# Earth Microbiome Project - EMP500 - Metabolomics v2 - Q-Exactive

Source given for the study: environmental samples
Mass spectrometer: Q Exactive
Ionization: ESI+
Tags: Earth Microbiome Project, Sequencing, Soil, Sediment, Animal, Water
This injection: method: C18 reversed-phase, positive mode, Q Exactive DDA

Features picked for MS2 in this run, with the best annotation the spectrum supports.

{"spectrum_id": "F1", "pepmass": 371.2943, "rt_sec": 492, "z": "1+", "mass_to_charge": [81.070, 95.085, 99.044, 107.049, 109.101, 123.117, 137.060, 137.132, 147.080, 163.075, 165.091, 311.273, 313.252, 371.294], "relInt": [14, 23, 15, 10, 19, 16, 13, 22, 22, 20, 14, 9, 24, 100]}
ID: Composition C25H39O2+; not identified further. Estimated probability 1.00.
Annotated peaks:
371.294 C25H39O2+ (precursor)
313.252 C22H33O+ (C3H6O lost)
311.273 C23H35+ (C2H4O2 lost)
165.091 C10H13O2+
163.075 C10H11O2+
147.080 C10H11O+
137.132 C10H17+
137.060 C8H9O2+
109.101 C8H13+
107.049 C7H7O+
99.044 C5H7O2+
95.085 C7H11+
81.070 C6H9+

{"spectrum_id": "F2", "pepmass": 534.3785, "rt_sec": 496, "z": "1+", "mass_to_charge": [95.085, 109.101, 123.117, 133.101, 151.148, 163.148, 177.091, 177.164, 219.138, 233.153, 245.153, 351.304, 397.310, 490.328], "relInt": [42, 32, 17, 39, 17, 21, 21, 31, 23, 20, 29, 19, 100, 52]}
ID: Composition C31H52NO6+; not identified further. Estimated probability 1.00.
Annotated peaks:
490.328 C29H46O6+•
397.310 C27H41O2+ (C4H11NO4 lost)
351.304 C26H39+ (C5H13NO6 lost)
245.153 C16H21O2+
233.153 C15H21O2+
219.138 C14H19O2+
177.164 C13H21+
177.091 C11H13O2+
163.148 C12H19+
151.148 C11H19+
109.101 C8H13+
95.085 C7H11+

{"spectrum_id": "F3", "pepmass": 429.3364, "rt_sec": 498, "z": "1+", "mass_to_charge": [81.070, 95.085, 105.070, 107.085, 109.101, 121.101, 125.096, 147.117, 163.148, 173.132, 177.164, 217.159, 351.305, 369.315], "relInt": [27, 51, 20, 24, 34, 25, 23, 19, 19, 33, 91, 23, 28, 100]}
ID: C28H45O3+; most likely C28H44O3 as [M+H]+. No structure assigned. Estimated probability 0.83.
Annotated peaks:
369.315 C26H41O+ (C2H4O2 lost)
351.305 C26H39+ (C2H6O3 lost)
217.159 C15H21O+
177.164 C13H21+
173.132 C13H17+
163.148 C12H19+
147.117 C11H15+
125.096 C8H13O+
109.101 C8H13+
107.085 C8H11+
105.070 C8H9+
95.085 C7H11+
81.070 C6H9+

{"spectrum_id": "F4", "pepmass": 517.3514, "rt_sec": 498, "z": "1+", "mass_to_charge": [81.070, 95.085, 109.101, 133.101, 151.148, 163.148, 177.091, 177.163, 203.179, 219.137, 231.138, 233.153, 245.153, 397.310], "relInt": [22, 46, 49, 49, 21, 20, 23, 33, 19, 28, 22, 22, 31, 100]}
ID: Composition C31H49O6+; not identified further. Estimated probability 1.00.
Annotated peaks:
397.310 C27H41O2+ (C4H8O4 lost)
245.153 C16H21O2+
233.153 C15H21O2+
231.138 C15H19O2+
219.137 C14H19O2+
203.179 C15H23+
177.163 C13H21+
177.091 C11H13O2+
163.148 C12H19+
151.148 C11H19+
109.101 C8H13+
95.085 C7H11+
81.070 C6H9+

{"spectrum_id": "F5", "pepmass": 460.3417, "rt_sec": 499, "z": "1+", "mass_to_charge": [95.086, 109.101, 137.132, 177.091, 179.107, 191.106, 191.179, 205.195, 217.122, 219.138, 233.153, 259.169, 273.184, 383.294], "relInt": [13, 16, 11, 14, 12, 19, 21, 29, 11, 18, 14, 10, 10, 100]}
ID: Composition C28H46NO4+; not identified further. Estimated probability 1.00.
Annotated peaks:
383.294 C26H39O2+ (C2H7NO2 lost)
273.184 C18H25O2+ (C10H21NO2 lost)
259.169 C17H23O2+
233.153 C15H21O2+
219.138 C14H19O2+
217.122 C14H17O2+
205.195 C15H25+
191.179 C14H23+
191.106 C12H15O2+
179.107 C11H15O2+
177.091 C11H13O2+
137.132 C10H17+
109.101 C8H13+
95.086 C7H11+

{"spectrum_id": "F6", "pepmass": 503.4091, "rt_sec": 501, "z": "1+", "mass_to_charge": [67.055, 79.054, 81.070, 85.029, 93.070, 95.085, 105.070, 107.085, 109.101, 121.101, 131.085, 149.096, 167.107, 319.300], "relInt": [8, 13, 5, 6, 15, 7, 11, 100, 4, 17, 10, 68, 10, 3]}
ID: Composition C32H55O4+; not identified further. Estimated probability 0.95.
Annotated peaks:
167.107 C10H15O2+
149.096 C10H13O+
131.085 C10H11+
107.085 C8H11+
105.070 C8H9+
95.085 C7H11+
93.070 C7H9+
85.029 C4H5O2+
81.070 C6H9+
79.054 C6H7+
67.055 C5H7+

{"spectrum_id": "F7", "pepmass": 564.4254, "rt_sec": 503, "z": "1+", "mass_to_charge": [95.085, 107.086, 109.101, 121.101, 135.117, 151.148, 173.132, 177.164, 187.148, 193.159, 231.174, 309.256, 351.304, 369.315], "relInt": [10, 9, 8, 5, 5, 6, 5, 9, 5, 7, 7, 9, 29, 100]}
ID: C33H58NO6+; most likely C33H54O6 as [M+NH4]+. No structure assigned. Estimated probability 0.98.
Annotated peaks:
369.315 C26H41O+ (C7H17NO5 lost)
231.174 C16H23O+
193.159 C13H21O+
187.148 C14H19+
177.164 C13H21+
173.132 C13H17+
151.148 C11H19+
109.101 C8H13+
107.086 C8H11+
95.085 C7H11+

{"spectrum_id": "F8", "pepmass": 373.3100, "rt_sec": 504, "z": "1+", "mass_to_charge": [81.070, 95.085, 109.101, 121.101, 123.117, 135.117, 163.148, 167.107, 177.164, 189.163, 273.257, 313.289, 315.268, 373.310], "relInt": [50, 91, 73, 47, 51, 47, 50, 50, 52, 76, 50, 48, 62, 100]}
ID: Composition C25H41O2+; not identified further. Estimated probability 0.99.
Annotated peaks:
373.310 C25H41O2+ (precursor)
315.268 C22H35O+ (C3H6O lost)
313.289 C23H37+ (C2H4O2 lost)
273.257 C20H33+ (C5H8O2 lost)
189.163 C14H21+ (C11H20O2 lost)
177.164 C13H21+ (C12H20O2 lost)
167.107 C10H15O2+
163.148 C12H19+
109.101 C8H13+
95.085 C7H11+
81.070 C6H9+

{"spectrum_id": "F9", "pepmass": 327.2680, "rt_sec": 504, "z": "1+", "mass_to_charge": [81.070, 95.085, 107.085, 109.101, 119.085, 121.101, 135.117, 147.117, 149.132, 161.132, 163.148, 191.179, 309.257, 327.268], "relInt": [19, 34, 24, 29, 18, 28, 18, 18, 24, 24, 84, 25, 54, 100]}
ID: Composition C23H35O+; not identified further. Estimated probability 0.99.
Annotated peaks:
327.268 C23H35O+ (precursor)
309.257 C23H33+ (H2O lost)
191.179 C14H23+ (C9H12O lost)
163.148 C12H19+ (C11H16O lost)
161.132 C12H17+ (C11H18O lost)
149.132 C11H17+ (C12H18O lost)
147.117 C11H15+ (C12H20O lost)
119.085 C9H11+
109.101 C8H13+
107.085 C8H11+
95.085 C7H11+
81.070 C6H9+

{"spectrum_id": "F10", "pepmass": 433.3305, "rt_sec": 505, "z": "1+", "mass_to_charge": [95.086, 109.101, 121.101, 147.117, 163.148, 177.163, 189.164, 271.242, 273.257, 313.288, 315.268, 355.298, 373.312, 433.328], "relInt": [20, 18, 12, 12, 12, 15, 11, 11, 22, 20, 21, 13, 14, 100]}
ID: Composition C27H45O4+; not identified further. Estimated probability 0.99.
Annotated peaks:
433.328 C27H45O4+ (precursor)
355.298 C25H39O+ (C2H6O3 lost)
315.268 C22H35O+ (C5H10O3 lost)
313.288 C23H37+ (C4H8O4 lost)
273.257 C20H33+ (C7H12O4 lost)
271.242 C20H31+ (C7H14O4 lost)
189.164 C14H21+
177.163 C13H21+
163.148 C12H19+
147.117 C11H15+
109.101 C8H13+
95.086 C7H11+

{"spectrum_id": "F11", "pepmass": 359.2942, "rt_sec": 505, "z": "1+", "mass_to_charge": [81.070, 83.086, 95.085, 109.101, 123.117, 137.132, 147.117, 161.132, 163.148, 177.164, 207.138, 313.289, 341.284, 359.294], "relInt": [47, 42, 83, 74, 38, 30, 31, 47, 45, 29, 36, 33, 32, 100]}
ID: Composition C24H39O2+; not identified further. Class: Steroids and steroid derivatives. Estimated probability 1.00.
Annotated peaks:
359.294 C24H39O2+ (precursor)
341.284 C24H37O+ (H2O lost)
313.289 C23H37+ (CH2O2 lost)
207.138 C13H19O2+ (C11H20 lost)
177.164 C13H21+ (C11H18O2 lost)
163.148 C12H19+ (C12H20O2 lost)
161.132 C12H17+ (C12H22O2 lost)
147.117 C11H15+
137.132 C10H17+
109.101 C8H13+
95.085 C7H11+
83.086 C6H11+
81.070 C6H9+

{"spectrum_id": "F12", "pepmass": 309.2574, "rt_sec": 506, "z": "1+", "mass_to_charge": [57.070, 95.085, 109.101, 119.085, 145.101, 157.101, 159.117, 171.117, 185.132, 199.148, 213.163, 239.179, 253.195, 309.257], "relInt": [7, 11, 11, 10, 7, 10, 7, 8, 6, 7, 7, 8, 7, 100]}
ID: Composition C23H33+; not identified further. Estimated probability 0.94.
Annotated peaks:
309.257 C23H33+ (precursor)
253.195 C19H25+ (C4H8 lost)
239.179 C18H23+ (C5H10 lost)
213.163 C16H21+ (C7H12 lost)
199.148 C15H19+ (C8H14 lost)
185.132 C14H17+ (C9H16 lost)
171.117 C13H15+ (C10H18 lost)
159.117 C12H15+ (C11H18 lost)
157.101 C12H13+ (C11H20 lost)
145.101 C11H13+ (C12H20 lost)
119.085 C9H11+ (C14H22 lost)
109.101 C8H13+
95.085 C7H11+
57.070 C4H9+

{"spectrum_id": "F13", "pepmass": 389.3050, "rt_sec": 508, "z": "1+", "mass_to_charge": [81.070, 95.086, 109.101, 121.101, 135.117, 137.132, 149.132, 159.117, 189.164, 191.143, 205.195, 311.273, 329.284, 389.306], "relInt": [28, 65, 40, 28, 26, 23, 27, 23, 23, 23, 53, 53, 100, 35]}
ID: C25H41O3+; most likely C25H40O3 as [M+H]+. No structure assigned. Estimated probability 0.85.
Annotated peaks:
389.306 C25H41O3+ (precursor)
329.284 C23H37O+ (C2H4O2 lost)
311.273 C23H35+ (C2H6O3 lost)
205.195 C15H25+ (C10H16O3 lost)
191.143 C13H19O+ (C12H22O2 lost)
189.164 C14H21+
159.117 C12H15+
149.132 C11H17+
137.132 C10H17+
109.101 C8H13+
95.086 C7H11+
81.070 C6H9+

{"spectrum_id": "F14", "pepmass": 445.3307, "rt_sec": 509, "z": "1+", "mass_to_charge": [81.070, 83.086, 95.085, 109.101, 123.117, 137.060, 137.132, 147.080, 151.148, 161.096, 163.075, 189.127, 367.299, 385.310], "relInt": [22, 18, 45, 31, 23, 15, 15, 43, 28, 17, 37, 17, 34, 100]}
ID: Composition C28H45O4+; not identified further. Estimated probability 1.00.
Annotated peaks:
385.310 C26H41O2+ (C2H4O2 lost)
367.299 C26H39O+ (C2H6O3 lost)
189.127 C13H17O+
163.075 C10H11O2+
161.096 C11H13O+
151.148 C11H19+
147.080 C10H11O+
137.132 C10H17+
137.060 C8H9O2+
109.101 C8H13+
95.085 C7H11+
83.086 C6H11+
81.070 C6H9+

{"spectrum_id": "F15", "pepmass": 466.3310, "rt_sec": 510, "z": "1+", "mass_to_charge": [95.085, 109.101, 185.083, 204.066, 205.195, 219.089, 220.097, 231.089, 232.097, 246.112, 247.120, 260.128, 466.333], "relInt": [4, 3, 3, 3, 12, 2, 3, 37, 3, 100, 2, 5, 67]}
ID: Precursor ion composition C30H44NO3+; no structure assigned.
Annotated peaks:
466.333 C30H44NO3+ (precursor)
260.128 C15H18NO3+
246.112 C14H16NO3+
231.089 C13H13NO3+•
205.195 C15H25+
95.085 C7H11+

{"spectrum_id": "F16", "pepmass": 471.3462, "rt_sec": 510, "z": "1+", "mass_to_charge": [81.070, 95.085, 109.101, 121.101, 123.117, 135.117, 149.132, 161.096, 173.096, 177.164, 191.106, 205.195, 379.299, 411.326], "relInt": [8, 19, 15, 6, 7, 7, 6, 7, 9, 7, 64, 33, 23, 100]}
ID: Composition C30H47O4+; not identified further. Estimated probability 1.00.
Annotated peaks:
411.326 C28H43O2+ (C2H4O2 lost)
379.299 C27H39O+ (C3H8O3 lost)
205.195 C15H25+
191.106 C12H15O2+
177.164 C13H21+
173.096 C12H13O+
161.096 C11H13O+
149.132 C11H17+
109.101 C8H13+
95.085 C7H11+
81.070 C6H9+

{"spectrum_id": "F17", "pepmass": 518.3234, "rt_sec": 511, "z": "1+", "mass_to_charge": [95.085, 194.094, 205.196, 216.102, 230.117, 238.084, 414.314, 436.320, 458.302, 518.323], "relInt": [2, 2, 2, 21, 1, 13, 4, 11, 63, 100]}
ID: C31H45NNaO4+; most likely C31H45NO4 as [M+Na]+. No structure assigned. Estimated probability 0.96.
Annotated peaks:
518.323 C31H45NNaO4+ (precursor)
458.302 C29H41NNaO2+ (C2H4O2 lost)
436.320 C29H42NO2+ (C2H3NaO2 lost)
238.084 C13H13NNaO2+
216.102 C13H14NO2+

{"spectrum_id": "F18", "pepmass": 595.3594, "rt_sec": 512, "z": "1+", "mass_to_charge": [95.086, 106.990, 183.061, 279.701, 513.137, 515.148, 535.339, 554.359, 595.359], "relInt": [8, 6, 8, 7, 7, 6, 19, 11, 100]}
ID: Composition C34H52NaO7+; not identified further. Estimated probability 0.91.
Annotated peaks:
595.359 C34H52NaO7+ (precursor)
535.339 C32H48NaO5+ (C2H4O2 lost)
95.086 C7H11+

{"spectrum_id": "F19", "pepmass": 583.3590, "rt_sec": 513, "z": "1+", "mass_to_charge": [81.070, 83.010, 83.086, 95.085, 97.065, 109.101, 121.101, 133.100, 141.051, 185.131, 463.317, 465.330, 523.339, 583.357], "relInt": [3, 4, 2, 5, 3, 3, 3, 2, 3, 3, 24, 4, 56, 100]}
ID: C33H52NaO7+; most likely C33H52O7 as [M+Na]+. No structure assigned. Class: Steroids and steroid derivatives. Estimated probability 0.99.
Possible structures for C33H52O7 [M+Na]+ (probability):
CC(=O)OC(C(C)C(C)C(C)(C)OC(C)=O)C1(C)OC12C(O)CC1C3CCC4CC(=O)CCC4(C)C3CCC12C, p=11%
CC(=O)OC1C=C2C3CCC(C(C)CCCC(C)C)C3(C)CC(O)C2C2(C)CCC(OC(C)=O)C(OC(C)=O)C12 (in silico), p=5%
something else, p=84%
Annotated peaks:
583.357 C33H52NaO7+ (precursor)
523.339 C31H48NaO5+ (C2H4O2 lost)
463.317 C29H44NaO3+ (C4H8O4 lost)
141.051 C5H10NaO3+
109.101 C8H13+
97.065 C6H9O+
95.085 C7H11+
83.010 C2H4NaO2+
81.070 C6H9+

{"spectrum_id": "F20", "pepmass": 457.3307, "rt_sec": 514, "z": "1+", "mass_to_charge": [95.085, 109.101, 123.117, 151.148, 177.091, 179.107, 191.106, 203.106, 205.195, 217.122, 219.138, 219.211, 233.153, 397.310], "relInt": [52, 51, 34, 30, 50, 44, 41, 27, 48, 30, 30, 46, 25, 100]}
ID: Composition C29H45O4+; not identified further. Estimated probability 0.99.
Annotated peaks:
397.310 C27H41O2+ (C2H4O2 lost)
233.153 C15H21O2+
219.211 C16H27+
219.138 C14H19O2+
217.122 C14H17O2+
205.195 C15H25+
203.106 C13H15O2+
191.106 C12H15O2+
179.107 C11H15O2+
177.091 C11H13O2+
151.148 C11H19+
109.101 C8H13+
95.085 C7H11+
